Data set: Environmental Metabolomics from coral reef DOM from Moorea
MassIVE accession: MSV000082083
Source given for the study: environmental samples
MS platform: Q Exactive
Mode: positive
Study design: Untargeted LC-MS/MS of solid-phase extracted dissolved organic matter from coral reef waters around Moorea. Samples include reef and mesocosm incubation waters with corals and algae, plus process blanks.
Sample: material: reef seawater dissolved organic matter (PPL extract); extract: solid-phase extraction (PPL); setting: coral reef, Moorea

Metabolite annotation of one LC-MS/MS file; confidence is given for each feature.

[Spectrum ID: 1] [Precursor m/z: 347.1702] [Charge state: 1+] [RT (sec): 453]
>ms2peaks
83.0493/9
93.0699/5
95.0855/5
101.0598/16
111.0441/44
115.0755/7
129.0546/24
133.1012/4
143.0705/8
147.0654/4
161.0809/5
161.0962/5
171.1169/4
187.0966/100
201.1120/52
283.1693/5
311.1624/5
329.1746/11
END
Ion C16H27O8+, likely [M+H]+ of C16H26O8; structure open. Confidence 0.93.
Peak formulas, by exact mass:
83.0493 C5H7O+
93.0699 C7H9+
95.0855 C7H11+
101.0598 C5H9O2+
111.0441 C6H7O2+
115.0755 C6H11O2+
129.0546 C6H9O3+
133.1012 C10H13+
143.0705 C7H11O3+
147.0654 C6H11O4+
161.0809 C7H13O4+
161.0962 C11H13O+
171.1169 C13H15+
187.0966 C9H15O4+
201.1120 C10H17O4+

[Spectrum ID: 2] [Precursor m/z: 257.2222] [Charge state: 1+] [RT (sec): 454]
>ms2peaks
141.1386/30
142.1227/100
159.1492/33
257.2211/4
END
Ion formula C14H29N2O2+; adduct and structure open. Likely class: Fatty Acyls. Confidence 0.98.
Peak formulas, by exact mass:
141.1386 C8H17N2+
142.1227 C8H16NO+
159.1492 C8H19N2O+ (C6H10O lost)
257.2211 precursor

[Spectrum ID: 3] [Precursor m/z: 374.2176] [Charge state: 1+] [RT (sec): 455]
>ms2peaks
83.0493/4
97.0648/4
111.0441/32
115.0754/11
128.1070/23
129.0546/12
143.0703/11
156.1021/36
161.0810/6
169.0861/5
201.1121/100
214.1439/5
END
Best ion formula, uncertain: C18H32NO7+. Confidence 0.84.
Peak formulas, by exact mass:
83.0493 C5H7O+
111.0441 C6H7O2+
115.0754 C6H11O2+
128.1070 C7H14NO+
129.0546 C6H9O3+
143.0703 C7H11O3+
156.1021 C8H14NO2+
161.0810 C7H13O4+
169.0861 C9H13O3+
201.1121 C10H17O4+
214.1439 C11H20NO3+

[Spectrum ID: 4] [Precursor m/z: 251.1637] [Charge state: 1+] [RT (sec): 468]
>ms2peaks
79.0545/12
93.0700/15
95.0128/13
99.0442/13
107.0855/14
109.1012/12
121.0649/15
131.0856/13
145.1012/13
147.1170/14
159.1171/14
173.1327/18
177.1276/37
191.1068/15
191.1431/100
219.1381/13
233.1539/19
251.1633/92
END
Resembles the [M+H-H2O]+ spectrum of Walleminone (C=C1CC(O)C(O)C(C)C(=O)CC2C1CC2(C)C, m/z 235.1693); the precursor differs by +O. Ion formula C15H23O3+. Treat the relationship as a lead only.
Peak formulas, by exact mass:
79.0545 C6H7+
93.0700 C7H9+
99.0442 C5H7O2+
107.0855 C8H11+
109.1012 C8H13+
121.0649 C8H9O+
131.0856 C10H11+
145.1012 C11H13+
147.1170 C11H15+
159.1171 C12H15+ (C3H8O3 lost)
173.1327 C13H17+ (C2H6O3 lost)
177.1276 C12H17O+ (C3H6O2 lost)
191.1068 C12H15O2+ (C3H8O lost)
191.1431 C13H19O+ (C2H4O2 lost)
233.1539 C15H21O2+ (H2O lost)
251.1633 precursor

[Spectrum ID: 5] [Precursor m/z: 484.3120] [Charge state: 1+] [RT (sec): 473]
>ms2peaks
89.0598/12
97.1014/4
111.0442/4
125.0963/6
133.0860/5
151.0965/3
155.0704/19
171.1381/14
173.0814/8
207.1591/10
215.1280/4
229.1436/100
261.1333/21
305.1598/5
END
Ion C22H46NO10+, likely [M+NH4]+ of C22H42O10; structure open. Confidence 0.98.
Peak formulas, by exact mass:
89.0598 C4H9O2+
125.0963 C8H13O+
133.0860 C6H13O3+
155.0704 C8H11O3+
171.1381 C10H19O2+
173.0814 C8H13O4+
207.1591 C10H23O4+
215.1280 C11H19O4+
229.1436 C12H21O4+
261.1333 C12H21O6+

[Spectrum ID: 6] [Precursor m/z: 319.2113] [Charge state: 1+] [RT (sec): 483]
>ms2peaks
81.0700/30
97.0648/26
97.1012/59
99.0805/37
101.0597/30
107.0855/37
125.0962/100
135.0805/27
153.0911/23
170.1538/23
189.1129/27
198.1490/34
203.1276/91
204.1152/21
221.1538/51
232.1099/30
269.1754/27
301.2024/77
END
Ion C16H31O6+, likely [M+H]+ of C16H30O6; structure open. Confidence 0.98.
Peak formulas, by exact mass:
81.0700 C6H9+
97.0648 C6H9O+
97.1012 C7H13+
99.0805 C6H11O+
101.0597 C5H9O2+
107.0855 C8H11+
125.0962 C8H13O+
135.0805 C9H11O+
153.0911 C9H13O2+
189.1129 C9H17O4+
203.1276 C10H19O4+
204.1152 C13H16O2+•
221.1538 C14H21O2+ (C2H10O4 lost)
269.1754 C15H25O4+ (CH6O2 lost)

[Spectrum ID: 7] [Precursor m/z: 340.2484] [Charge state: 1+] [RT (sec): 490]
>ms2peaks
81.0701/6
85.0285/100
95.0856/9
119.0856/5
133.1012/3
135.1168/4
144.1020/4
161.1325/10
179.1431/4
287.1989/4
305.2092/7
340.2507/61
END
Lipid: CAR 12:2 (C19H33NO4, [M+H]+).
Peak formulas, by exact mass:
81.0701 C6H9+
85.0285 C4H5O2+
95.0856 C7H11+
119.0856 C9H11+
135.1168 C10H15+
161.1325 C12H17+
179.1431 C12H19O+
340.2507 precursor

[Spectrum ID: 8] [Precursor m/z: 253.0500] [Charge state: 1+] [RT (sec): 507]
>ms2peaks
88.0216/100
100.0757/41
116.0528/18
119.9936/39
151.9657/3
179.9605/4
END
Ion C8H17N2OS3+, likely [M+H]+ of C8H16N2OS3; structure open. Confidence 0.99.
Chance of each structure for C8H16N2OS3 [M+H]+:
0.07 CCN(CC)C(=S)SSC(=O)N(C)C (in silico)
0.06 CCN(CC)C(=O)SSC(=S)N(C)C (in silico)
0.87 something else
Peak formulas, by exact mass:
88.0216 C3H6NS+
100.0757 C5H10NO+
116.0528 C5H10NS+
119.9936 C3H6NS2+
179.9605 C4H6NOS3+ (C4H11N lost)

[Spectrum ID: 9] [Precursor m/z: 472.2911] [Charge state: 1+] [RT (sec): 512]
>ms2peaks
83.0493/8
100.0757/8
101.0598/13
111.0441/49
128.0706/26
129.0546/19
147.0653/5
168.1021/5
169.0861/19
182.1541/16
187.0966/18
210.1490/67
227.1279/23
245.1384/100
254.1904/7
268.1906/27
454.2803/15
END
Best ion formula, uncertain: C24H42NO8+. Confidence 0.90.
Peak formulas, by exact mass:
83.0493 C5H7O+
100.0757 C5H10NO+
101.0598 C5H9O2+
111.0441 C6H7O2+
128.0706 C6H10NO2+
129.0546 C6H9O3+
147.0653 C6H11O4+
168.1021 C9H14NO2+
169.0861 C9H13O3+
182.1541 C11H20NO+
187.0966 C9H15O4+
210.1490 C12H20NO2+
227.1279 C12H19O4+
245.1384 C12H21O5+
254.1904 C18H24N+
268.1906 C15H26NO3+
454.2803 C24H40NO7+ (H2O lost)

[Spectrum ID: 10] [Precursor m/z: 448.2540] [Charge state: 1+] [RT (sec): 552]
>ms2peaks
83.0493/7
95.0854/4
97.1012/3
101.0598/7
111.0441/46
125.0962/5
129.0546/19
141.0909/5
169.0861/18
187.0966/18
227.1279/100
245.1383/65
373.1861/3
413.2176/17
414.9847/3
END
Ion C21H38NO9+, likely [M+NH4]+ of C21H34O9; structure open. Confidence 0.91.
Peak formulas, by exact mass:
83.0493 C5H7O+
101.0598 C5H9O2+
111.0441 C6H7O2+
125.0962 C8H13O+
129.0546 C6H9O3+
141.0909 C8H13O2+
169.0861 C9H13O3+
187.0966 C9H15O4+
227.1279 C12H19O4+
245.1383 C12H21O5+
413.2176 C21H33O8+ (H2O + NH3 lost)

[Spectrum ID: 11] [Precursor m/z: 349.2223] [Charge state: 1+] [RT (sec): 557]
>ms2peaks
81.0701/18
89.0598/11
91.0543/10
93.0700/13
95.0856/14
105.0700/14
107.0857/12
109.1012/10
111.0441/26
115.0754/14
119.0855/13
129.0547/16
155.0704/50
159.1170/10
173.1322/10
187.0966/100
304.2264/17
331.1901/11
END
Ion C17H33O7+, likely [M+H]+ of C17H32O7; structure open. Confidence 0.92.
Peak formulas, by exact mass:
81.0701 C6H9+
89.0598 C4H9O2+
91.0543 C7H7+
93.0700 C7H9+
95.0856 C7H11+
105.0700 C8H9+
107.0857 C8H11+
109.1012 C8H13+
111.0441 C6H7O2+
115.0754 C6H11O2+
119.0855 C9H11+
129.0547 C6H9O3+
155.0704 C8H11O3+
159.1170 C12H15+
173.1322 C13H17+
187.0966 C9H15O4+

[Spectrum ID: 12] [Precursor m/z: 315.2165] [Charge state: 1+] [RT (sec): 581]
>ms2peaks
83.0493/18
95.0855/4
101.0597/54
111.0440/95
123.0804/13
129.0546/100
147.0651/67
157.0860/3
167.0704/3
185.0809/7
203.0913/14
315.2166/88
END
Ion formula C17H31O5+; adduct and structure open. Confidence 0.98.
Peak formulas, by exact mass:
83.0493 C5H7O+
101.0597 C5H9O2+
111.0440 C6H7O2+
123.0804 C8H11O+
129.0546 C6H9O3+
147.0651 C6H11O4+
185.0809 C9H13O4+
203.0913 C9H15O5+
315.2166 precursor

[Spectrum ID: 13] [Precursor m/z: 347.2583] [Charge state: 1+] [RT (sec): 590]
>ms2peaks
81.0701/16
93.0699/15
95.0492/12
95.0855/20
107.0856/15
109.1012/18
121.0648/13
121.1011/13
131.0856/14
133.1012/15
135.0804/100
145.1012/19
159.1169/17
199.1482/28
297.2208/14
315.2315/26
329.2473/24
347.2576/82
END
Ion formula C22H35O3+; adduct and structure open. Confidence 1.00.
Peak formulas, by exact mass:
81.0701 C6H9+
93.0699 C7H9+
95.0492 C6H7O+
95.0855 C7H11+
107.0856 C8H11+
109.1012 C8H13+
121.0648 C8H9O+
121.1011 C9H13+
131.0856 C10H11+
133.1012 C10H13+
135.0804 C9H11O+
145.1012 C11H13+
159.1169 C12H15+
199.1482 C15H19+
297.2208 C21H29O+ (CH6O2 lost)
315.2315 C21H31O2+ (CH4O lost)
329.2473 C22H33O2+ (H2O lost)
347.2576 precursor

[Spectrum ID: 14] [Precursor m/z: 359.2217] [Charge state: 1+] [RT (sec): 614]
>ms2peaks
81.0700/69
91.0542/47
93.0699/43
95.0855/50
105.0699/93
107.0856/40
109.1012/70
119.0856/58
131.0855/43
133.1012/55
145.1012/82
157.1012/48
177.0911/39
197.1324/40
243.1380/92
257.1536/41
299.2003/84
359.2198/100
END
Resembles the [M+H-H2O]+ spectrum of FA 20:5;O (m/z 301.2162); the precursor differs by +C2H2O2. Ion formula C22H31O4+. Treat the relationship as a lead only.
Peak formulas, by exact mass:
81.0700 C6H9+
91.0542 C7H7+
93.0699 C7H9+
95.0855 C7H11+
105.0699 C8H9+
107.0856 C8H11+
109.1012 C8H13+
119.0856 C9H11+
131.0855 C10H11+
133.1012 C10H13+
145.1012 C11H13+
157.1012 C12H13+
177.0911 C11H13O2+
197.1324 C15H17+
243.1380 C16H19O2+
257.1536 C17H21O2+
299.2003 C20H27O2+ (C2H4O2 lost)
359.2198 precursor

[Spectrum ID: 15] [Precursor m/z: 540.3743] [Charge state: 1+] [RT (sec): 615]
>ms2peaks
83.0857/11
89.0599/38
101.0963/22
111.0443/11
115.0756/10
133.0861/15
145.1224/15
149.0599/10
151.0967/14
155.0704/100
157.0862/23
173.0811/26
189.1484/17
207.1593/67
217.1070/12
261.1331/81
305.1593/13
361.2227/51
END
Ion C26H54NO10+, likely [M+NH4]+ of C26H50O10; structure open. Confidence 0.96.
Chance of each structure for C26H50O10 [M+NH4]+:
0.47 bis[2-[2-(2-butoxyethoxy)ethoxy]ethyl] hexanedioate, CCCCOCCOCCOCCOC(=O)CCCCC(=O)OCCOCCOCCOCCCC
0.53 something else
Peak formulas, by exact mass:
83.0857 C6H11+
89.0599 C4H9O2+
101.0963 C6H13O+
111.0443 C6H7O2+
115.0756 C6H11O2+
133.0861 C6H13O3+
145.1224 C8H17O2+
149.0599 C9H9O2+
151.0967 C6H15O4+
155.0704 C8H11O3+
157.0862 C8H13O3+
173.0811 C8H13O4+
189.1484 C10H21O3+
207.1593 C10H23O4+
217.1070 C10H17O5+
261.1331 C12H21O6+

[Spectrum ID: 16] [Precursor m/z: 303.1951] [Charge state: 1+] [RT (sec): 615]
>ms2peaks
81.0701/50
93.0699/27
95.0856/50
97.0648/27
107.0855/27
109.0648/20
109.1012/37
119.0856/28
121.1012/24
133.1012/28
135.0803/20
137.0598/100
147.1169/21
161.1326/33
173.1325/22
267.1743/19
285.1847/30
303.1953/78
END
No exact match. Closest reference: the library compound, CC1CCC2(CO)C(C(=O)O)=CCCC2C1(C)CCC(CO)CCO ([M+H-2H2O]+ 319.2268), shifted by -16.0313 (-CH4). That gives C19H27O3+. The link is tentative.
Peak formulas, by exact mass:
81.0701 C6H9+
93.0699 C7H9+
95.0856 C7H11+
97.0648 C6H9O+
107.0855 C8H11+
109.1012 C8H13+
119.0856 C9H11+
121.1012 C9H13+
133.1012 C10H13+
147.1169 C11H15+
161.1326 C12H17+
173.1325 C13H17+
267.1743 C19H23O+ (2 H2O lost)
285.1847 C19H25O2+ (H2O lost)
303.1953 precursor

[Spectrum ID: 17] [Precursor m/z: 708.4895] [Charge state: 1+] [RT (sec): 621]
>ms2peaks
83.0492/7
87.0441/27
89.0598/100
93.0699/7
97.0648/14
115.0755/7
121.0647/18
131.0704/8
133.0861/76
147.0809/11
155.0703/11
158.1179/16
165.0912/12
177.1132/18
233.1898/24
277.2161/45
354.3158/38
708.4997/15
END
Ion formula C36H70NO12+; adduct and structure open. Confidence 0.99.
Peak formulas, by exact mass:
83.0492 C5H7O+
87.0441 C4H7O2+
89.0598 C4H9O2+
93.0699 C7H9+
97.0648 C6H9O+
115.0755 C6H11O2+
121.0647 C8H9O+
131.0704 C6H11O3+
133.0861 C6H13O3+
147.0809 C10H11O+
155.0703 C8H11O3+
158.1179 C8H16NO2+
165.0912 C10H13O2+
177.1132 C8H17O4+
233.1898 C16H25O+
277.2161 C18H29O2+
354.3158 C25H40N+

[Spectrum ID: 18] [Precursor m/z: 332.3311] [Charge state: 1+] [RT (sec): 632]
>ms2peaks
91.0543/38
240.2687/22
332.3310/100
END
Ion formula C23H42N+; adduct and structure open. Likely class: Benzene and substituted derivatives. Confidence 1.00.
Peak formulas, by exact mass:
91.0543 C7H7+
240.2687 C16H34N+ (C7H8 lost)
332.3310 precursor

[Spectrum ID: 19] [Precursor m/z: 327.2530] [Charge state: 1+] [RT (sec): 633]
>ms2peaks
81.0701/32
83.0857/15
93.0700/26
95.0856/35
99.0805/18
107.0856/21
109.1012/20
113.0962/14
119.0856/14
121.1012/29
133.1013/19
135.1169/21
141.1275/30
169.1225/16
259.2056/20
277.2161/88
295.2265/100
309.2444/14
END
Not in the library, but it fragments like methyl (2E,6E,10R)-10,11-dihydroxy-3,7,11-trimethyldodeca-2,6-dienoate (COC(=O)C=C(C)CCC=C(C)CCC(O)C(C)(C)O) offset by +42.0470 = +C3H6. That gives C19H34O4 ([M+H]+). The formula is firmer than the structure.
Peak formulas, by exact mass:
81.0701 C6H9+
83.0857 C6H11+
93.0700 C7H9+
95.0856 C7H11+
107.0856 C8H11+
109.1012 C8H13+
113.0962 C7H13O+
119.0856 C9H11+
121.1012 C9H13+
133.1013 C10H13+
135.1169 C10H15+
259.2056 C18H27O+ (CH8O3 lost)
277.2161 C18H29O2+ (CH6O2 lost)
295.2265 C18H31O3+ (CH4O lost)

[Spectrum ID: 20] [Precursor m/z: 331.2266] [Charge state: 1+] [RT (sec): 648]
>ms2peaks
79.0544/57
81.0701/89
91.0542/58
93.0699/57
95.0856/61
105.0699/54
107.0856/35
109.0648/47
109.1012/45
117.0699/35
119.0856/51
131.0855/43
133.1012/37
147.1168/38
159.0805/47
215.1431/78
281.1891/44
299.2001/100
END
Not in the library, but it fragments like 4-Androsten-11beta-ol-3,17-dione (CC12CC(O)C3C(CCC4=CC(=O)CCC43C)C1CCC2=O) offset by +28.0313 = +C2H4. Formula C21H30O3, [M+H]+. The formula is firmer than the structure.
Peak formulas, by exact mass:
79.0544 C6H7+
81.0701 C6H9+
91.0542 C7H7+
93.0699 C7H9+
95.0856 C7H11+
105.0699 C8H9+
107.0856 C8H11+
109.0648 C7H9O+
109.1012 C8H13+
117.0699 C9H9+
119.0856 C9H11+
131.0855 C10H11+
133.1012 C10H13+
147.1168 C11H15+
159.0805 C11H11O+

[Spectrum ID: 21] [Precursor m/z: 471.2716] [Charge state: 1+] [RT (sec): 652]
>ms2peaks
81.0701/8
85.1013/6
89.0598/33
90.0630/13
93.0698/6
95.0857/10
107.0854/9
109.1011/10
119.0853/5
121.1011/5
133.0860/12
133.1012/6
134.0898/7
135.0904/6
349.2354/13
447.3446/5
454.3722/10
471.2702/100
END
Ion C26H40NaO6+, likely [M+Na]+ of C26H40O6; structure open. Confidence 0.96.
Peak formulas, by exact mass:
81.0701 C6H9+
85.1013 C6H13+
93.0698 C7H9+
95.0857 C7H11+
107.0854 C8H11+
109.1011 C8H13+
119.0853 C9H11+
121.1011 C9H13+
133.1012 C10H13+
349.2354 C19H34NaO4+
471.2702 precursor

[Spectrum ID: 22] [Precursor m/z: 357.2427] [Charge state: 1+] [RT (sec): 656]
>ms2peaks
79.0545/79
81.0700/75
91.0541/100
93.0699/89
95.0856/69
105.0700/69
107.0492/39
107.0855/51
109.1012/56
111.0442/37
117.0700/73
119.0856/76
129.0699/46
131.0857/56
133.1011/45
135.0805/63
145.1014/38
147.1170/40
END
Ion formula C23H33O3+; adduct and structure open. Confidence 1.00.
Peak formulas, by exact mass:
79.0545 C6H7+
81.0700 C6H9+
91.0541 C7H7+
93.0699 C7H9+
95.0856 C7H11+
105.0700 C8H9+
107.0492 C7H7O+
107.0855 C8H11+
109.1012 C8H13+
111.0442 C6H7O2+
117.0700 C9H9+
119.0856 C9H11+
129.0699 C10H9+
131.0857 C10H11+
133.1011 C10H13+
135.0805 C9H11O+
145.1014 C11H13+
147.1170 C11H15+

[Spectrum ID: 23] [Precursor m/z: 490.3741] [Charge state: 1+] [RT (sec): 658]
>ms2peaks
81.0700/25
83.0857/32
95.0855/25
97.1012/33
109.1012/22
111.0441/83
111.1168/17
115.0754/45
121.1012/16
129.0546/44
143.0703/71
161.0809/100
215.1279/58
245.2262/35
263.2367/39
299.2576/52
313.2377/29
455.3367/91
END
Ion C26H52NO7+, likely [M+NH4]+ of C26H48O7; structure open. Confidence 0.99.
Peak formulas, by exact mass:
81.0700 C6H9+
83.0857 C6H11+
95.0855 C7H11+
97.1012 C7H13+
109.1012 C8H13+
111.0441 C6H7O2+
111.1168 C8H15+
115.0754 C6H11O2+
121.1012 C9H13+
129.0546 C6H9O3+
143.0703 C7H11O3+
161.0809 C7H13O4+
215.1279 C11H19O4+
245.2262 C18H29+
263.2367 C18H31O+
299.2576 C18H35O3+
313.2377 C18H33O4+
455.3367 C26H47O6+ (H2O + NH3 lost)

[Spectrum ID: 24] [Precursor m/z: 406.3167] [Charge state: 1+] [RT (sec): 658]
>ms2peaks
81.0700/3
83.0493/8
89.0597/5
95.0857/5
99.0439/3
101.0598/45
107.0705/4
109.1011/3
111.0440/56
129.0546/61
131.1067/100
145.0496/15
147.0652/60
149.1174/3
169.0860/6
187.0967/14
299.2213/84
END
Ion C21H44NO6+, likely [M+NH4]+ of C21H40O6; structure open. Likely class: Fatty Acyls. Confidence 0.98.
Peak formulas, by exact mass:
83.0493 C5H7O+
95.0857 C7H11+
101.0598 C5H9O2+
111.0440 C6H7O2+
129.0546 C6H9O3+
131.1067 C7H15O2+
145.0496 C6H9O4+
147.0652 C6H11O4+
169.0860 C9H13O3+
187.0967 C9H15O4+

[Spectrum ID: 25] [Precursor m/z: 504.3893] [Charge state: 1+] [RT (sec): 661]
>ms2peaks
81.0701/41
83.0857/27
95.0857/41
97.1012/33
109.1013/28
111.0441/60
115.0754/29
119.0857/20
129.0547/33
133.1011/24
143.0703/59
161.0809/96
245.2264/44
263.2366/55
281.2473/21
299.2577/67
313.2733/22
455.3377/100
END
Ion C27H54NO7+, likely [M+NH4]+ of C27H50O7; structure open. Confidence 0.99.
Peak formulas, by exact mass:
81.0701 C6H9+
83.0857 C6H11+
95.0857 C7H11+
97.1012 C7H13+
109.1013 C8H13+
111.0441 C6H7O2+
115.0754 C6H11O2+
119.0857 C9H11+
129.0547 C6H9O3+
133.1011 C10H13+
143.0703 C7H11O3+
161.0809 C7H13O4+
245.2264 C18H29+
263.2366 C18H31O+
281.2473 C18H33O2+
299.2577 C18H35O3+
313.2733 C19H37O3+
455.3377 C26H47O6+ (CH7NO lost)

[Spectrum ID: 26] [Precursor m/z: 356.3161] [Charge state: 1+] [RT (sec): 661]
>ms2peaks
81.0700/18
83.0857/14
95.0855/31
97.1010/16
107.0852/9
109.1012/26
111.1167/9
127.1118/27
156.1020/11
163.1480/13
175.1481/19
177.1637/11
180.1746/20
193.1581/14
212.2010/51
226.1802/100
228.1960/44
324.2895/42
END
Ion formula C21H42NO3+; adduct and structure open. Confidence 0.94.
Peak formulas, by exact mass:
81.0700 C6H9+
83.0857 C6H11+
95.0855 C7H11+
97.1010 C7H13+
107.0852 C8H11+
109.1012 C8H13+
111.1167 C8H15+
127.1118 C8H15O+
156.1020 C8H14NO2+
163.1480 C12H19+
175.1481 C13H19+
177.1637 C13H21+
180.1746 C12H22N+
193.1581 C13H21O+
212.2010 C13H26NO+
226.1802 C13H24NO2+
228.1960 C13H26NO2+
324.2895 C20H38NO2+ (CH4O lost)

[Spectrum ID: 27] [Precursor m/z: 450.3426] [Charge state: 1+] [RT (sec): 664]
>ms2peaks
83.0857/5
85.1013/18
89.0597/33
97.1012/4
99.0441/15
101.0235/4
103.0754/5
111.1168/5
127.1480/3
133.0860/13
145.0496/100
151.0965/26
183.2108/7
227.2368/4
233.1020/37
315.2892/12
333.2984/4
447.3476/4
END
Ion C23H48NO7+, likely [M+NH4]+ of C23H44O7; structure open. Confidence 1.00.
Chance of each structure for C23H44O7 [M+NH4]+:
0.21 CCCCCCCCCCCCCOCCOCCOCCOC(=O)CCC(=O)O (in silico)
0.79 something else
Peak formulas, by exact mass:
83.0857 C6H11+
85.1013 C6H13+
89.0597 C4H9O2+
97.1012 C7H13+
99.0441 C5H7O2+
101.0235 C4H5O3+
103.0754 C5H11O2+
111.1168 C8H15+
133.0860 C6H13O3+
145.0496 C6H9O4+
151.0965 C6H15O4+
183.2108 C13H27+
233.1020 C10H17O6+
315.2892 C19H39O3+

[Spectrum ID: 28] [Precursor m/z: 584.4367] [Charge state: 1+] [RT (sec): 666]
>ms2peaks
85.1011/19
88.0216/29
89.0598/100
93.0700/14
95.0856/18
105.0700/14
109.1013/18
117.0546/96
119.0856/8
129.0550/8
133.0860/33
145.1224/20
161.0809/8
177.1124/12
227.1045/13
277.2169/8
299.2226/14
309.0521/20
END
Ion C29H62NO10+, likely [M+NH4]+ of C29H58O10; structure open. Confidence 0.97.
Chance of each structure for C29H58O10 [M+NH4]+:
0.11 CCCCCCCCCCCCOCCOCCOCCOCCOCCOCCOCCOCC(=O)OC
0.89 something else
Peak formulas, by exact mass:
85.1011 C6H13+
89.0598 C4H9O2+
93.0700 C7H9+
95.0856 C7H11+
105.0700 C8H9+
109.1013 C8H13+
117.0546 C5H9O3+
119.0856 C9H11+
129.0550 C6H9O3+
133.0860 C6H13O3+
145.1224 C8H17O2+
161.0809 C7H13O4+
177.1124 C8H17O4+
277.2169 C18H29O2+
299.2226 C17H31O4+

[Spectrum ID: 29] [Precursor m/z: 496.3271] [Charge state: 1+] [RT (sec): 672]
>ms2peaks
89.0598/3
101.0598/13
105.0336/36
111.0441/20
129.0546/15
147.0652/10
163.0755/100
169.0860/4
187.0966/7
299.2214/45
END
Ion formula C27H46NO7+; adduct and structure open. Confidence 0.99.
Peak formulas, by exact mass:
101.0598 C5H9O2+
105.0336 C7H5O+
111.0441 C6H7O2+
129.0546 C6H9O3+
147.0652 C6H11O4+
163.0755 C10H11O2+
169.0860 C9H13O3+
187.0966 C9H15O4+
299.2214 C17H31O4+
